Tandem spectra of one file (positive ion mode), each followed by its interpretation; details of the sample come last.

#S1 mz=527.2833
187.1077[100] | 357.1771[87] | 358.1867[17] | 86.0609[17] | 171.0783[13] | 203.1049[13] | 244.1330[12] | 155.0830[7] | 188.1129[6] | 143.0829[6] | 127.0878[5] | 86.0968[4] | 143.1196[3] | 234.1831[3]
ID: Likely formula C23H38N6O8 ([M+H]+, ion C23H39N6O8+). RT 97 s.
Chance of each structure for C23H38N6O8 [M+H]+: CC(C)CC(NC(=O)CN)C(=O)N1CC(O)CC1C(=O)NCC(=O)N1CCCC1C(=O)NC(C)C(=O)O (in silico) 8%; CCC(C)C(NC(=O)CN)C(=O)N1CC(O)CC1C(=O)NCC(=O)N1CCCC1C(=O)NC(C)C(=O)O (in silico) 4%; something else 88%
Peak assignments: 86.0609 C4H8NO+; 171.0783 C10H9N3+•; 187.1077 C8H15N2O3+; 203.1049 C9H11N6+; 244.1330 C15H18NO2+; 357.1771 C15H25N4O6+ (loss of C8H14N2O2); 358.1867 C17H28NO7+ (loss of C6H11N5O)

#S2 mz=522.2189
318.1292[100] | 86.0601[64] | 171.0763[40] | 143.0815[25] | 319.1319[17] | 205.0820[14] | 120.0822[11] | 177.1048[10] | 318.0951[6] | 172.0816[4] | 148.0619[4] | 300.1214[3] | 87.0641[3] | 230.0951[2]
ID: Likely formula C23H31N5O9 ([M+H]+, ion C23H32N5O9+). RT 98 s.
Chance of each structure for C23H31N5O9 [M+H]+: NCC(=O)NC(Cc1ccccc1)C(=O)N1CC(O)CC1C(=O)NCC(=O)NC(CCC(=O)O)C(=O)O (in silico) 20%; something else 80%
Peak assignments: 86.0601 C4H8NO+; 143.0815 C6H11N2O2+; 171.0763 C7H11N2O3+; 205.0820 C7H13N2O5+; 318.1292 C12H20N3O7+

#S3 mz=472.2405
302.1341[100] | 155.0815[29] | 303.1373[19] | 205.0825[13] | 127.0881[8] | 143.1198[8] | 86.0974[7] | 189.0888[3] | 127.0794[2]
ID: Likely formula C20H33N5O8 ([M+H]+, ion C20H34N5O8+). Likely class: Polypeptides. RT 100 s.
Chance of each structure for C20H33N5O8 [M+H]+: CCC(C)C(NC(=O)CN)C(=O)N1CCCC1C(=O)NCC(=O)NC(CCC(=O)O)C(=O)O (in silico) 5%; CC(C)CC(NC(=O)CN)C(=O)N1CCCC1C(=O)NCC(=O)NC(CCC(=O)O)C(=O)O (in silico) 5%; something else 90%
Peak assignments: 86.0974 C5H12N+; 155.0815 C7H11N2O2+; 205.0825 C7H13N2O5+; 302.1341 C12H20N3O6+ (loss of C8H14N2O2)

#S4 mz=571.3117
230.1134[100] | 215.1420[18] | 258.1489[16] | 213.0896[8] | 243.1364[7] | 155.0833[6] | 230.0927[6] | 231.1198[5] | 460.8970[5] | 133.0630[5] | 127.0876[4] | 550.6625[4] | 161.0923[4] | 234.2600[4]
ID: Likely formula C25H42N6O9 ([M+H]+, ion C25H43N6O9+). Likely class: Polypeptides. RT 105 s.
Chance of each structure for C25H42N6O9 [M+H]+: CCC(C)C(NC(=O)C(N)CCC(=O)O)C(=O)NC(C(=O)N1CCCC1C(=O)NC(CC(N)=O)C(=O)O)C(C)C 49%; something else 51%
Peak assignments: 127.0876 C6H11N2O+; 161.0923 C6H13N2O3+; 215.1420 C13H17N3+•; 230.0927 C12H12N3O2+; 230.1134 C9H16N3O4+; 258.1489 C16H20NO2+

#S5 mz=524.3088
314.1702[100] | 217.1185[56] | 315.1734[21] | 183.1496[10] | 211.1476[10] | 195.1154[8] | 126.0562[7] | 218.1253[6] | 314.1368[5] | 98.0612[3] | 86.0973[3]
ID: Likely formula C25H41N5O7 ([M+H]+, ion C25H42N5O7+). RT 106 s.
Chance of each structure for C25H41N5O7 [M+H]+: CCC(C)C(NC(=O)C1CCCN1)C(=O)N1CCCC1C(=O)N1CCCC1C(=O)NC(C(=O)O)C(C)O (in silico) 16%; CC(C)CC(NC(=O)C1CCCN1)C(=O)N1CCCC1C(=O)N1CCCC1C(=O)NC(C(=O)O)C(C)O (in silico) 8%; something else 76%
Peak assignments: 183.1496 C10H19N2O+; 211.1476 C16H19+; 217.1185 C9H17N2O4+; 218.1253 C7H16N5O3+; 314.1702 C14H24N3O5+

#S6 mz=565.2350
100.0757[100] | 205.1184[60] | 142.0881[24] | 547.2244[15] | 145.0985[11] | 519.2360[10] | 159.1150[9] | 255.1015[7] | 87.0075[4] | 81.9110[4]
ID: C22H36N4O13, [M+H]+: Aerobactin or an isomer (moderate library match). CC(=O)N(O)CCCCC(NC(=O)CC(O)(CC(=O)NC(CCCCN(O)C(C)=O)C(=O)O)C(=O)O)C(=O)O. Compound class: Organic acids and derivatives / Carboxylic acids and derivatives. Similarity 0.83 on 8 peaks. RT 107 s.
Peak assignments: 100.0757 C5H10NO+; 205.1184 C8H17N2O4+; 255.1015 C16H15O3+; 547.2244 C22H35N4O12+ (loss of H2O)

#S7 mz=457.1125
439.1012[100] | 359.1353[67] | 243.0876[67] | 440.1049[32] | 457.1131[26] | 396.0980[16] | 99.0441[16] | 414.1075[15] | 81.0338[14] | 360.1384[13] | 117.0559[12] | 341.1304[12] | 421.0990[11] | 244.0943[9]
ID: [M+H]+ of C17H21N4O9P. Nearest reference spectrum flavin mononucleotide, Cc1cc2nc3c(=O)[nH]c(=O)nc-3n(CC(O)C(O)C(O)COP(=O)(O)O)c2cc1C; the fit is partial, so an isomer is as likely. Compound class: Nucleosides, nucleotides, and analogues > Flavin nucleotides. RT 108 s.
Peak assignments: 81.0338 C5H5O+; 99.0441 C5H7O2+; 359.1353 C17H19N4O5+ (loss of H3PO4); 414.1075 C16H21N3O8P+ (loss of HNCO); 439.1012 C17H20N4O8P+ (loss of H2O); 457.1131 C17H22N4O9P+ (precursor)

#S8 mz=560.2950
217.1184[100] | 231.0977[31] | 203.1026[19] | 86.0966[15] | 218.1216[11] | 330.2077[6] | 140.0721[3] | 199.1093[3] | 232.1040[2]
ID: Likely formula C24H41N5O10 ([M+H]+, ion C24H42N5O10+). Likely class: Polypeptides. RT 109 s.
Chance of each structure for C24H41N5O10 [M+H]+: CCC(C)C(NC(=O)C(CCC(=O)O)NC(=O)C(N)C(C)O)C(=O)N1CCCC1C(=O)NC(C(=O)O)C(C)O (in silico) 12%; CC(C)CC(NC(=O)C(CCC(=O)O)NC(=O)C(N)C(C)O)C(=O)N1CCCC1C(=O)NC(C(=O)O)C(C)O (in silico) 7%; something else 81%
Peak assignments: 86.0966 C5H12N+; 203.1026 C8H15N2O4+; 217.1184 C9H17N2O4+; 231.0977 C9H15N2O5+; 330.2077 C20H28NO3+

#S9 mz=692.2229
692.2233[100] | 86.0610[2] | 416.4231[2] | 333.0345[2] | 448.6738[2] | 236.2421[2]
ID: Unknown. RT 110 s.

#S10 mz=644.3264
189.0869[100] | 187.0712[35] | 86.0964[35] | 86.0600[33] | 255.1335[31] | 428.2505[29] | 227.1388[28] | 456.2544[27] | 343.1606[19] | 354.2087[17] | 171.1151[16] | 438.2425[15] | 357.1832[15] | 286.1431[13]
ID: Likely formula C27H45N7O11 ([M+H]+, ion C27H46N7O11+). RT 112 s.
Peak assignments: 86.0600 C4H8NO+; 86.0964 C5H12N+; 187.0712 C7H11N2O4+; 189.0869 C7H13N2O4+; 227.1388 C11H19N2O3+; 255.1335 C12H19N2O4+; 286.1431 C17H20NO3+; 354.2087 C11H28N7O6+; 456.2544 C18H38N3O10+ (loss of C9H8N4O)

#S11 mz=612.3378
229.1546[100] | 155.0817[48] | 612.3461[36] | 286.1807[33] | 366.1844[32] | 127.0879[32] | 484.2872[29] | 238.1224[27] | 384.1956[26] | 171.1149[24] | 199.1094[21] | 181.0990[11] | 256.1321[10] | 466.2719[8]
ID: Likely formula C27H45N7O9 ([M+H]+, ion C27H46N7O9+). Likely class: Polypeptides. RT 119 s.
Peak assignments: 155.0817 C7H11N2O2+; 229.1546 C11H21N2O3+; 238.1224 C16H16NO+; 286.1807 C18H24NO2+; 484.2872 C21H38N7O6+ (loss of C6H8O3)

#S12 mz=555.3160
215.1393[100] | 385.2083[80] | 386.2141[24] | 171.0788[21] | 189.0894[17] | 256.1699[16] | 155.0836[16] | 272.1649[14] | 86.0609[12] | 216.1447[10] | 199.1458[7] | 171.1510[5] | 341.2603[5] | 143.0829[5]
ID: Likely formula C25H42N6O8 ([M+H]+, ion C25H43N6O8+). RT 121 s.
Peak assignments: 86.0609 C4H8NO+; 171.0788 C10H9N3+•; 215.1393 C10H19N2O3+; 256.1699 C17H22NO+; 272.1649 C17H22NO2+; 341.2603 C22H33N2O+; 385.2083 C17H29N4O6+ (loss of C8H14N2O2)

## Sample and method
Source: Zea mays with Bacillus subtilis
Instrument: Q-Exactive
Preparation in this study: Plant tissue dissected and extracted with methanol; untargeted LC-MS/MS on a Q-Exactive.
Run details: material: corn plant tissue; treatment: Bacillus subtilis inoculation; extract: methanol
Project: Corn-Bacillus Interaction V
